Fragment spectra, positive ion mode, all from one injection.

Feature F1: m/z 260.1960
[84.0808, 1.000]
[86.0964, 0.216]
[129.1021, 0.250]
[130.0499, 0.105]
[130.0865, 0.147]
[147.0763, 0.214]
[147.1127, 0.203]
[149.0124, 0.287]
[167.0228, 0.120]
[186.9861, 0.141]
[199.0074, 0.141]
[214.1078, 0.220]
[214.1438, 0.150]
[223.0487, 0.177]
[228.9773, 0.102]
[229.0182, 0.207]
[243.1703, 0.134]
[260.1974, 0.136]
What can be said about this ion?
Ion C12H26N3O3+, likely [M+H]+ of C12H25N3O3; structure open. Likely class: Carboxylic acids and derivatives. (p = 0.97). Retention 0.8 min.
Peaks: 260.1974 C12H26N3O3+ (precursor); 243.1703 C12H23N2O3+ loss of NH3; 214.1438 C11H20NO3+ loss of CH6N2; 147.1127 C6H15N2O2+; 147.0763 C5H11N2O3+; 130.0865 C6H12NO2+; 130.0499 C5H8NO3+; 129.1021 C6H13N2O+; 86.0964 C5H12N+; 84.0808 C5H10N+

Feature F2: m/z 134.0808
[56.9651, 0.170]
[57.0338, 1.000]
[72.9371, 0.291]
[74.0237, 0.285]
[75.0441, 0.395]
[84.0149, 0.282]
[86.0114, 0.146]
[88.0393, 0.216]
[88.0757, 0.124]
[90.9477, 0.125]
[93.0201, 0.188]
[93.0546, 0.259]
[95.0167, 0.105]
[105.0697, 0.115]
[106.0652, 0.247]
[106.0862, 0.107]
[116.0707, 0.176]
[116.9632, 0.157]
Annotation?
The ion is C5H12NO3+. (p = 0.99). Retention 0.9 min.
Peaks: 116.0707 C5H10NO2+ loss of H2O; 106.0862 C4H12NO2+ loss of CO; 93.0546 C3H9O3+ loss of C2H3N; 88.0757 C4H10NO+ loss of CH2O2; 88.0393 C3H6NO2+ loss of C2H6O; 75.0441 C3H7O2+ loss of C2H5NO; 74.0237 C2H4NO2+ loss of C3H8O; 57.0338 C3H5O+ loss of C2H7NO2

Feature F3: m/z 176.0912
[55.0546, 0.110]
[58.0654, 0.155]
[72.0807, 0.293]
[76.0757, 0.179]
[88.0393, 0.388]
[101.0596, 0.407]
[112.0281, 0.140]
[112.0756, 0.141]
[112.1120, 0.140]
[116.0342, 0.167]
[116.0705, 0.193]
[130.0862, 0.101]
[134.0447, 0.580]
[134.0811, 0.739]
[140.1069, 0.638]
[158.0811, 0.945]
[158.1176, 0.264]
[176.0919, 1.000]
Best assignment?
Ion C7H14NO4+, likely [M+H]+ of C7H13NO4; structure open. (p = 0.90). Retention 1.0 min.
Peaks: 176.0919 C7H14NO4+ (precursor); 158.0811 C7H12NO3+ loss of H2O; 134.0811 C5H12NO3+ loss of C2H2O; 134.0447 C4H8NO4+ loss of C3H6; 130.0862 C6H12NO2+ loss of CH2O2; 116.0705 C5H10NO2+ loss of C2H4O2; 116.0342 C4H6NO3+ loss of C3H8O; 112.0756 C6H10NO+ loss of CH2O2 + H2O; 101.0596 C5H9O2+ loss of C2H5NO2; 88.0393 C3H6NO2+ loss of C4H8O2; 76.0757 C3H10NO+; 72.0807 C4H10N+; 58.0654 C3H8N+; 55.0546 C4H7+

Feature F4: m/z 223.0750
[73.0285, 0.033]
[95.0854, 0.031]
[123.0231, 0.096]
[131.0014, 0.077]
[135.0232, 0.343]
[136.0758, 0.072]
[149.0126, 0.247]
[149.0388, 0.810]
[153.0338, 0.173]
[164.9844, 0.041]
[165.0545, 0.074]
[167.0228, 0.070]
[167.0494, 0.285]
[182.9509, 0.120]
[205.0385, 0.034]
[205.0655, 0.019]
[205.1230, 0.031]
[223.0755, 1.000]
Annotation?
The ion is C10H16NaO2S+. Another ion of the same compound would help confirm this. (p = 0.93). Retention 1.0 min.
Peaks: 223.0755 C10H16NaO2S+ (precursor); 167.0494 C7H12NaOS+ loss of C3H4O; 153.0338 C6H10NaOS+ loss of C4H6O; 149.0388 C7H10NaS+ loss of C3H6O2; 135.0232 C6H8NaS+ loss of C4H8O2; 123.0231 C5H8NaS+; 73.0285 C3H5O2+

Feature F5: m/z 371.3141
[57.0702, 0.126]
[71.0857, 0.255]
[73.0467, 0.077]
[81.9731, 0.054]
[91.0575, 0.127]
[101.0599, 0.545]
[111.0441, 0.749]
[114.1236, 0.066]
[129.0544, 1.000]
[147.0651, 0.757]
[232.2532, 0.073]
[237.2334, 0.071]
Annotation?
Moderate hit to Di(2-ethylhexyl) adipate, CCCCC(CC)COC(=O)CCCCC(=O)OCC(CC)CCCC; C22H42O4 as [M+H]+. The formula is firmer than the structure. (Lipids and lipid-like molecules / Fatty Acyls). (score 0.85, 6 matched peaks). Retention 1.1 min.
Peaks: 147.0651 C6H11O4+; 129.0544 C6H9O3+; 111.0441 C6H7O2+; 101.0599 C5H9O2+; 71.0857 C5H11+; 57.0702 C4H9+

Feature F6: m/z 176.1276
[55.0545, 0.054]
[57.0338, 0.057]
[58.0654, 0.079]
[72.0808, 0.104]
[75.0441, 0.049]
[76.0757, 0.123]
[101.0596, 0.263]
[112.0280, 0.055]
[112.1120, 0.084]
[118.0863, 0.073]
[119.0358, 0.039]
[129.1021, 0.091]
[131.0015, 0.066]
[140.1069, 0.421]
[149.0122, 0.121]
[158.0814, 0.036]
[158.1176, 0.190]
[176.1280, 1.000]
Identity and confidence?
Ion C8H18NO3+, likely [M+H]+ of C8H17NO3; structure open. (p = 0.98). Retention 1.4 min.
Chance of each structure for C8H17NO3 [M+H]+: 5-(2-hydroxypropylamino)pentanoic acid, CC(O)CNCCCCC(=O)O 0.28; 5-(1-hydroxypropan-2-ylamino)pentanoic acid, CC(CO)NCCCCC(=O)O 0.09; none of these 0.63
Peaks: 176.1280 C8H18NO3+ (precursor); 158.1176 C8H16NO2+ loss of H2O; 140.1069 C8H14NO+ loss of 2 H2O; 118.0863 C5H12NO2+ loss of C3H6O; 112.1120 C7H14N+ loss of CH2O2 + H2O; 101.0596 C5H9O2+ loss of C3H9NO; 76.0757 C3H10NO+; 75.0441 C3H7O2+; 72.0808 C4H10N+; 58.0654 C3H8N+; 57.0338 C3H5O+; 55.0545 C4H7+

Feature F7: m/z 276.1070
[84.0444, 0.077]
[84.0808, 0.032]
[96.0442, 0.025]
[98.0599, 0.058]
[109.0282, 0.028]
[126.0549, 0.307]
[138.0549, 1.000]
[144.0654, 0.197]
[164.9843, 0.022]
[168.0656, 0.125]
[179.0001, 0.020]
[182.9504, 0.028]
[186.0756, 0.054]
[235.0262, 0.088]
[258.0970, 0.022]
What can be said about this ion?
The ion is C11H18NO7+. Likely class: Organooxygen compounds. (p = 1.00). Retention 1.5 min.
Peaks: 186.0756 C8H12NO4+ loss of C3H6O3; 168.0656 C8H10NO3+; 144.0654 C6H10NO3+; 138.0549 C7H8NO2+; 126.0549 C6H8NO2+; 98.0599 C5H8NO+; 84.0444 C4H6NO+

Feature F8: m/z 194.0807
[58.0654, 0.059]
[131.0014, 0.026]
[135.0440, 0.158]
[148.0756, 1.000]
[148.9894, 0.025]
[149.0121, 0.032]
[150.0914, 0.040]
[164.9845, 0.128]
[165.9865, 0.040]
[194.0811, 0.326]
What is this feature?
The ion is C10H12NO3+. (p = 0.99). Retention 1.7 min.
Peaks: 194.0811 C10H12NO3+ (precursor); 148.0756 C9H10NO+ loss of CH2O2; 135.0440 C8H7O2+ loss of C2H5NO; 58.0654 C3H8N+

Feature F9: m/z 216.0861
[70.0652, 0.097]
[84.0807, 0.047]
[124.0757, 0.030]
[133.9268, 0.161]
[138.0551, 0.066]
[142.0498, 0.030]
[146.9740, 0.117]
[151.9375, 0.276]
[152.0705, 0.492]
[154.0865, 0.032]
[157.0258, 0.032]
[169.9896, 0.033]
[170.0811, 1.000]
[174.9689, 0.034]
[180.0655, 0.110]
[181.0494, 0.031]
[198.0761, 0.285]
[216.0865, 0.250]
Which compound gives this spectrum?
Ion C9H14NO5+, likely [M+H]+ of C9H13NO5; structure open. (p = 0.82). Retention 1.8 min.
Peaks: 216.0865 C9H14NO5+ (precursor); 198.0761 C9H12NO4+ loss of H2O; 180.0655 C9H10NO3+ loss of 2 H2O; 170.0811 C8H12NO3+ loss of CH2O2; 152.0705 C8H10NO2+ loss of CH2O2 + H2O; 138.0551 C7H8NO2+ loss of C2H6O3; 84.0807 C5H10N+; 70.0652 C4H8N+

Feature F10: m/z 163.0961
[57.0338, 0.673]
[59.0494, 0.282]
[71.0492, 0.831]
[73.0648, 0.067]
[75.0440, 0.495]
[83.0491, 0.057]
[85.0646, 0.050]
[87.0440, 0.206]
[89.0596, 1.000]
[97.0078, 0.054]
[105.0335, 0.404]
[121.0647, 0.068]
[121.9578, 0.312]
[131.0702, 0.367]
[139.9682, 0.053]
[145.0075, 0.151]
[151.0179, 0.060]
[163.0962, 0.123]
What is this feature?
Ion C7H15O4+, likely [M+H]+ of C7H14O4; structure open. (p = 0.81). Retention 1.8 min.
Peaks: 163.0962 C7H15O4+ (precursor); 131.0702 C6H11O3+ loss of CH4O; 89.0596 C4H9O2+ loss of C3H6O2; 87.0440 C4H7O2+ loss of C3H8O2; 85.0646 C5H9O+ loss of C2H6O3; 83.0491 C5H7O+ loss of C2H8O3; 75.0440 C3H7O2+ loss of C4H8O2; 73.0648 C4H9O+ loss of C3H6O3; 71.0492 C4H7O+ loss of C3H8O3; 59.0494 C3H7O+; 57.0338 C3H5O+

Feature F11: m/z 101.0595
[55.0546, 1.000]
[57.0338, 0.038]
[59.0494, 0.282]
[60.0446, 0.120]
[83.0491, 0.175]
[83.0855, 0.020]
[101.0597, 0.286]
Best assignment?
Ion C5H9O2+, likely [M+H]+ of C5H8O2; structure open. Likely class: Lactones. (p = 0.96). Retention 2.1 min.
Chance of each structure for C5H8O2 [M+H]+: 5-valerolactone, O=C1CCCCO1 0.41; pent-2-enoic acid, CCC=CC(=O)O 0.09; 4-ethyloxetan-2-one, CCC1CC(=O)O1 0.05; none of these 0.45
Peaks: 101.0597 C5H9O2+ (precursor); 83.0491 C5H7O+ loss of H2O; 59.0494 C3H7O+ loss of C2H2O; 55.0546 C4H7+ loss of CH2O2

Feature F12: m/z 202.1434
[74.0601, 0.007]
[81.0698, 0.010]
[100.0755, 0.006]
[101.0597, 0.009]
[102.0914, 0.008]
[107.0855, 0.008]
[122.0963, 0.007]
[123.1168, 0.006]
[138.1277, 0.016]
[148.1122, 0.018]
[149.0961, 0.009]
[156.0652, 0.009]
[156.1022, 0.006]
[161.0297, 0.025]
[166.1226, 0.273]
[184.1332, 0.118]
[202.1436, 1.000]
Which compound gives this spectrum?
Ion C10H20NO3+, likely [M+H]+ of C10H19NO3; structure open. (p = 0.90). Retention 2.1 min.
Peaks: 202.1436 C10H20NO3+ (precursor); 184.1332 C10H18NO2+ loss of H2O; 166.1226 C10H16NO+ loss of 2 H2O; 148.1122 C10H14N+ loss of 3 H2O; 138.1277 C9H16N+ loss of CH2O2 + H2O

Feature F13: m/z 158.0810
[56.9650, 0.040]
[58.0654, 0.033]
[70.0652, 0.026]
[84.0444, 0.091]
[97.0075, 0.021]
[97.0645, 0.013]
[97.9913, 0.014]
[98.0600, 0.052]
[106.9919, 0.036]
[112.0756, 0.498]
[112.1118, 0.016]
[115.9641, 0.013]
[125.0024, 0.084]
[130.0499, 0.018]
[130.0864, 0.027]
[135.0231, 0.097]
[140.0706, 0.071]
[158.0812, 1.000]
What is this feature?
The ion is C7H12NO3+. Likely class: Carboxylic acids and derivatives. (p = 1.00). Retention 2.3 min.
Chance of each structure: 2-(ethylamino)pentanedioic acid, CCNC(CCC(=O)O)C(=O)O as [M+H-H2O]+ 0.10; 1-ethyl-5-oxopyrrolidine-2-carboxylic acid, CCN1C(=O)CCC1C(=O)O as [M+H]+ 0.06; none of these 0.84
Peaks: 158.0812 C7H12NO3+ (precursor); 140.0706 C7H10NO2+ loss of H2O; 130.0864 C6H12NO2+ loss of CO; 112.0756 C6H10NO+ loss of CH2O2; 98.0600 C5H8NO+ loss of C2H4O2; 84.0444 C4H6NO+ loss of C3H6O2; 70.0652 C4H8N+ loss of C3H4O3; 58.0654 C3H8N+

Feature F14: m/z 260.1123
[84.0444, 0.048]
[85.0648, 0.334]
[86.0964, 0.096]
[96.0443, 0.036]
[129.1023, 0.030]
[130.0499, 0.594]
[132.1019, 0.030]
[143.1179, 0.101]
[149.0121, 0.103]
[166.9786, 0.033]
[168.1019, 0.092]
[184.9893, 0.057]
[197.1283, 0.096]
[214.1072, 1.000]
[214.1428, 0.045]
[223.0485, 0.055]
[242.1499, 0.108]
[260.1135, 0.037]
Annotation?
Ion C11H18NO6+, likely [M+H]+ of C11H17NO6; structure open. Likely class: Carboxylic acids and derivatives. (p = 0.95). Retention 2.3 min.
Peaks: 260.1135 C11H18NO6+ (precursor); 214.1072 C10H16NO4+ loss of CH2O2; 168.1019 C9H14NO2+ loss of C2H4O4; 130.0499 C5H8NO3+; 86.0964 C5H12N+; 85.0648 C5H9O+; 84.0444 C4H6NO+

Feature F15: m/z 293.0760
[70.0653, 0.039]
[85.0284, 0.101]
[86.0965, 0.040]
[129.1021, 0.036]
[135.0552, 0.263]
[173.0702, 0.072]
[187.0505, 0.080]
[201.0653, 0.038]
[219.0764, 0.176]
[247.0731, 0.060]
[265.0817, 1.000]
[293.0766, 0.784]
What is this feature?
The ion is C13H13N2O6+. Likely class: Carboxylic acids and derivatives. (p = 0.99). Retention 2.5 min.
Peaks: 293.0766 C13H13N2O6+ (precursor); 265.0817 C12H13N2O5+ loss of CO; 219.0764 C11H11N2O3+ loss of C2H2O3; 187.0505 C10H7N2O2+; 173.0702 C10H9N2O+; 135.0552 C7H7N2O+; 85.0284 C4H5O2+

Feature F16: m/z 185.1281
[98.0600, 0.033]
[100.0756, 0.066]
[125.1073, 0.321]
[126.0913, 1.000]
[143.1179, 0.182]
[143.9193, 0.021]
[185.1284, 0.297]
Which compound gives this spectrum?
The ion is C9H17N2O2+. Likely class: Pyrrolidines. (p = 1.00). Retention 2.5 min.
Peaks: 185.1284 C9H17N2O2+ (precursor); 143.1179 C7H15N2O+ loss of C2H2O; 126.0913 C7H12NO+ loss of C2H5NO; 125.1073 C7H13N2+ loss of C2H4O2; 100.0756 C5H10NO+ loss of C4H7NO

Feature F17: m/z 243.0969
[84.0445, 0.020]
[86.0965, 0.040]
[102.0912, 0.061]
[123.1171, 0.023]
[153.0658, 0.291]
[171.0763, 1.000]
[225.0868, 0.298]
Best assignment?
The ion is C10H15N2O5+. (p = 0.94). Retention 2.5 min.
Peaks: 225.0868 C10H13N2O4+ loss of H2O; 171.0763 C7H11N2O3+ loss of C3H4O2; 153.0658 C7H9N2O2+ loss of C3H6O3; 102.0912 C5H12NO+; 86.0965 C5H12N+

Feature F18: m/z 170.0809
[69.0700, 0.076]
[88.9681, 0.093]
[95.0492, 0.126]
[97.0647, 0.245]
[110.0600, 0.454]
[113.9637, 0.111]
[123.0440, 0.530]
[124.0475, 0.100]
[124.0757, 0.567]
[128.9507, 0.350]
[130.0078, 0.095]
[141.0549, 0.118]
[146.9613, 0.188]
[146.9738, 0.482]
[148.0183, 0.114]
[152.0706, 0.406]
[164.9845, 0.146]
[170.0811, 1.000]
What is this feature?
The ion is C8H12NO3+. (p = 0.98). Retention 2.5 min.
Peaks: 170.0811 C8H12NO3+ (precursor); 152.0706 C8H10NO2+ loss of H2O; 141.0549 C7H9O3+ loss of CH3N; 124.0757 C7H10NO+ loss of CH2O2; 123.0440 C7H7O2+ loss of CH5NO; 110.0600 C6H8NO+ loss of C2H4O2; 97.0647 C6H9O+ loss of C2H3NO2; 95.0492 C6H7O+ loss of C2H5NO2; 69.0700 C5H9+

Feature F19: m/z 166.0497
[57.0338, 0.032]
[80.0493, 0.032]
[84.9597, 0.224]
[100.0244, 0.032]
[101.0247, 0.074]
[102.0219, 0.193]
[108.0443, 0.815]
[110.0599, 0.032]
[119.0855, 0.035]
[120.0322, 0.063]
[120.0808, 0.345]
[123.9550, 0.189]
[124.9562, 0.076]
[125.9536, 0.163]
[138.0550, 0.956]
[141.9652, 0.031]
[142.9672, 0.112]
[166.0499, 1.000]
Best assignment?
The ion is C8H8NO3+. May be an in-source fragment. (p = 0.93). Retention 2.5 min.
Peaks: 166.0499 C8H8NO3+ (precursor); 138.0550 C7H8NO2+ loss of CO; 108.0443 C6H6NO+ loss of C2H2O2

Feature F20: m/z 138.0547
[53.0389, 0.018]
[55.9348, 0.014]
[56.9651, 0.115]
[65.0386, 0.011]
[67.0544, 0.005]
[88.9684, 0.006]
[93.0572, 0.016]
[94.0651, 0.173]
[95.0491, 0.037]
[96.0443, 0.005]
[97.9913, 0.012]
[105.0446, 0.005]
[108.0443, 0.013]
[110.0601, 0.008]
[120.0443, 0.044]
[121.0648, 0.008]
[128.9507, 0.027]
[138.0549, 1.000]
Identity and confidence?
The ion is C7H8NO2+. Likely class: Benzene and substituted derivatives. (p = 1.00). Retention 2.5 min.
Peaks: 138.0549 C7H8NO2+ (precursor); 120.0443 C7H6NO+ loss of H2O; 110.0601 C6H8NO+ loss of CO; 108.0443 C6H6NO+ loss of CH2O; 95.0491 C6H7O+ loss of HNCO; 94.0651 C6H8N+ loss of CO2; 65.0386 C5H5+ loss of C2H3NO2; 53.0389 C4H5+ loss of C3H3NO2

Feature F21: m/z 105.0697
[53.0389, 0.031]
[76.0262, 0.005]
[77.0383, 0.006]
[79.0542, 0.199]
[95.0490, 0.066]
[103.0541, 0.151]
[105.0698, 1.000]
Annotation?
The ion is C8H9+. (p = 1.00). Retention 2.5 min.
Peaks: 105.0698 C8H9+ (precursor); 79.0542 C6H7+ loss of C2H2; 53.0389 C4H5+ loss of C4H4

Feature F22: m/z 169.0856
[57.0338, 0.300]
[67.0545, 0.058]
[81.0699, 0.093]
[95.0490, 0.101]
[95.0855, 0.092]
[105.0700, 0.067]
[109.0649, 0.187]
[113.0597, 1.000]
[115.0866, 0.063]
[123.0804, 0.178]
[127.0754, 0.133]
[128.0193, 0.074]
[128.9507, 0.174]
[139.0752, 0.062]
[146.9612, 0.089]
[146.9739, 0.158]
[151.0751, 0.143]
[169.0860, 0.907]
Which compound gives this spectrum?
The ion is C9H13O3+. (p = 1.00). Retention 2.7 min.
Peaks: 169.0860 C9H13O3+ (precursor); 151.0751 C9H11O2+ loss of H2O; 139.0752 C8H11O2+ loss of CH2O; 127.0754 C7H11O2+ loss of C2H2O; 123.0804 C8H11O+ loss of CH2O2; 113.0597 C6H9O2+ loss of C3H4O; 109.0649 C7H9O+ loss of C2H4O2; 105.0700 C8H9+ loss of CH2O2 + H2O; 95.0855 C7H11+ loss of C2H2O3; 95.0490 C6H7O+ loss of C3H6O2; 81.0699 C6H9+ loss of C3H4O3; 67.0545 C5H7+; 57.0338 C3H5O+

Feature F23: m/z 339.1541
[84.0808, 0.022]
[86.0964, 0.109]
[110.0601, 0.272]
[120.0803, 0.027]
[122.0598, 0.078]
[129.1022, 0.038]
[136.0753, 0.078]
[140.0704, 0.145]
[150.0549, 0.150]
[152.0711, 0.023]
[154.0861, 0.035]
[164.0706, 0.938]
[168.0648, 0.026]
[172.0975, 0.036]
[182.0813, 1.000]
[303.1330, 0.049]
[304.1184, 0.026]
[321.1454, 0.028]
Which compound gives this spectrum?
The ion is C16H23N2O6+. (p = 0.97). Retention 2.7 min.
Peaks: 303.1330 C16H19N2O4+ loss of 2 H2O; 182.0813 C9H12NO3+; 164.0706 C9H10NO2+; 150.0549 C8H8NO2+; 140.0704 C7H10NO2+; 136.0753 C8H10NO+; 122.0598 C7H8NO+; 110.0601 C6H8NO+; 86.0964 C5H12N+

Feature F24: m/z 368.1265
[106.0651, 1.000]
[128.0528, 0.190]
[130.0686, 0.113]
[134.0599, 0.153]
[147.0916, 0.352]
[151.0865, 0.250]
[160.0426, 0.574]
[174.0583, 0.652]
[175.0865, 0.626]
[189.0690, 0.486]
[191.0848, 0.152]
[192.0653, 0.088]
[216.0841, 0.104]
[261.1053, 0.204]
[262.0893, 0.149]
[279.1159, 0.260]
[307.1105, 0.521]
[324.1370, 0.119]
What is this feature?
Ion C16H22N3O5S+, likely [M+H]+ of C16H21N3O5S; structure open. Likely class: Carboxylic acids and derivatives. (p = 0.93). Retention 2.7 min.
Chance of each structure for C16H21N3O5S [M+H]+: CC1(C)SC(C(NC(=O)C(N)c2ccccc2)C(=O)O)NC1C(=O)O 0.48; none of these 0.52
Peaks: 324.1370 C15H22N3O3S+ loss of CO2; 307.1105 C15H19N2O3S+ loss of CH3NO2; 279.1159 C14H19N2O2S+ loss of C2H3NO3; 262.0893 C14H16NO2S+; 261.1053 C14H17N2OS+; 216.0841 C13H14NS+; 192.0653 C10H10NO3+; 175.0865 C10H11N2O+; 174.0583 C7H12NO2S+; 160.0426 C6H10NO2S+; 151.0865 C8H11N2O+; 147.0916 C9H11N2+; 134.0599 C8H8NO+; 130.0686 C6H12NS+; 128.0528 C6H10NS+; 106.0651 C7H8N+

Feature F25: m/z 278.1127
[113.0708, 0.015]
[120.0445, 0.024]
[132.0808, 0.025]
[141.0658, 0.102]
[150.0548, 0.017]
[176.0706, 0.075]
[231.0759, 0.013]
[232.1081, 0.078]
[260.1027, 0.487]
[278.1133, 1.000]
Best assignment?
Ion C13H16N3O4+, likely [M+H]+ of C13H15N3O4; structure open. (p = 0.85). Retention 2.7 min.
Peaks: 278.1133 C13H16N3O4+ (precursor); 260.1027 C13H14N3O3+ loss of H2O; 232.1081 C12H14N3O2+ loss of CH2O2; 176.0706 C10H10NO2+; 141.0658 C6H9N2O2+; 132.0808 C9H10N+; 120.0445 C7H6NO+

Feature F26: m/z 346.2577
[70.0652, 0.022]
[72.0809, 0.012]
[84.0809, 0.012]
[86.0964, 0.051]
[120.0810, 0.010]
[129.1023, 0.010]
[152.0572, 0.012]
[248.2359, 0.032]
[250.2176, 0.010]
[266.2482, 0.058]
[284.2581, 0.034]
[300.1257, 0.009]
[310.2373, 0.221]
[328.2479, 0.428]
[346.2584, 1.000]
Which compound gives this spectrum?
Ion C18H36NO5+, likely [M+H]+ of C18H35NO5; structure open. (p = 0.93). Retention 2.8 min.
Chance of each structure for C18H35NO5 [M+H]+: Broussonetine C, O=C(CCCO)CCCCCCCCCC1NC(CO)C(O)C1O 0.08; CC1NC(CCC(O)CCCCCCC(O)CC(=O)O)CCC1O 0.04; none of these 0.88
Peaks: 346.2584 C18H36NO5+ (precursor); 328.2479 C18H34NO4+ loss of H2O; 310.2373 C18H32NO3+ loss of 2 H2O; 284.2581 C17H34NO2+ loss of CH2O3; 266.2482 C17H32NO+ loss of CH4O4; 86.0964 C5H12N+; 70.0652 C4H8N+

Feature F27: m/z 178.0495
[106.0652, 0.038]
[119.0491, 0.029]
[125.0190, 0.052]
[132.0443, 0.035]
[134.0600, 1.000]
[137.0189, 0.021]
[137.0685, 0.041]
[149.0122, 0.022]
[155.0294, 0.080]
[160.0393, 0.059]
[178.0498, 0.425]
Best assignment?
Ion C9H8NO3+, likely [M+H]+ of C9H7NO3; structure open. Likely class: Indoles and derivatives. (p = 0.93). Retention 2.8 min.
Peaks: 178.0498 C9H8NO3+ (precursor); 160.0393 C9H6NO2+ loss of H2O; 134.0600 C8H8NO+ loss of CO2

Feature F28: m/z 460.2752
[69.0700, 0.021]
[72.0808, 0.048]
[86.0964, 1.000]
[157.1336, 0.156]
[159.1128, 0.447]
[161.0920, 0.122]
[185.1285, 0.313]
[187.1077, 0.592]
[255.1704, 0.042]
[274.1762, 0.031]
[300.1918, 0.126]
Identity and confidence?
Ion C20H38N5O7+, likely [M+H]+ of C20H37N5O7; structure open. Likely class: Carboxylic acids and derivatives. (p = 0.96). Retention 2.8 min.
Chance of each structure for C20H37N5O7 [M+H]+: CCC(C)C(NC(=O)C(NC(=O)C(N)CO)C(C)C)C(=O)NC(C)C(=O)NC(C)C(=O)O (in silico) 0.11; none of these 0.89
Peaks: 300.1918 C14H26N3O4+; 255.1704 C13H23N2O3+; 187.1077 C8H15N2O3+; 185.1285 C9H17N2O2+; 161.0920 C6H13N2O3+; 159.1128 C7H15N2O2+; 157.1336 C8H17N2O+; 86.0964 C5H12N+; 72.0808 C4H10N+

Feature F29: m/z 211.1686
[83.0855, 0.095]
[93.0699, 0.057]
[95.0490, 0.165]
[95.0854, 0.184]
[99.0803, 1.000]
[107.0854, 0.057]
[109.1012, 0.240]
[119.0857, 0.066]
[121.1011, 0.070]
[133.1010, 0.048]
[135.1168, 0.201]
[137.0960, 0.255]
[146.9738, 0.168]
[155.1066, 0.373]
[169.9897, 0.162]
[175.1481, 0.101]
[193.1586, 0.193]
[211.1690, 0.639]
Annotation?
The ion is C13H23O2+. (p = 0.99). Retention 3.0 min.
Peaks: 211.1690 C13H23O2+ (precursor); 193.1586 C13H21O+ loss of H2O; 175.1481 C13H19+ loss of 2 H2O; 155.1066 C9H15O2+ loss of C4H8; 137.0960 C9H13O+ loss of C4H10O; 135.1168 C10H15+ loss of C3H8O2; 133.1010 C10H13+ loss of C3H10O2; 121.1011 C9H13+ loss of C4H10O2; 109.1012 C8H13+; 107.0854 C8H11+; 99.0803 C6H11O+; 95.0854 C7H11+; 95.0490 C6H7O+; 93.0699 C7H9+; 83.0855 C6H11+

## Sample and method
Species: Pan troglodytes
MS platform: Q Exactive
Run details: method: LC-MS/MS, Q Exactive, DDA; material: feces; extract: 50% methanol
Title: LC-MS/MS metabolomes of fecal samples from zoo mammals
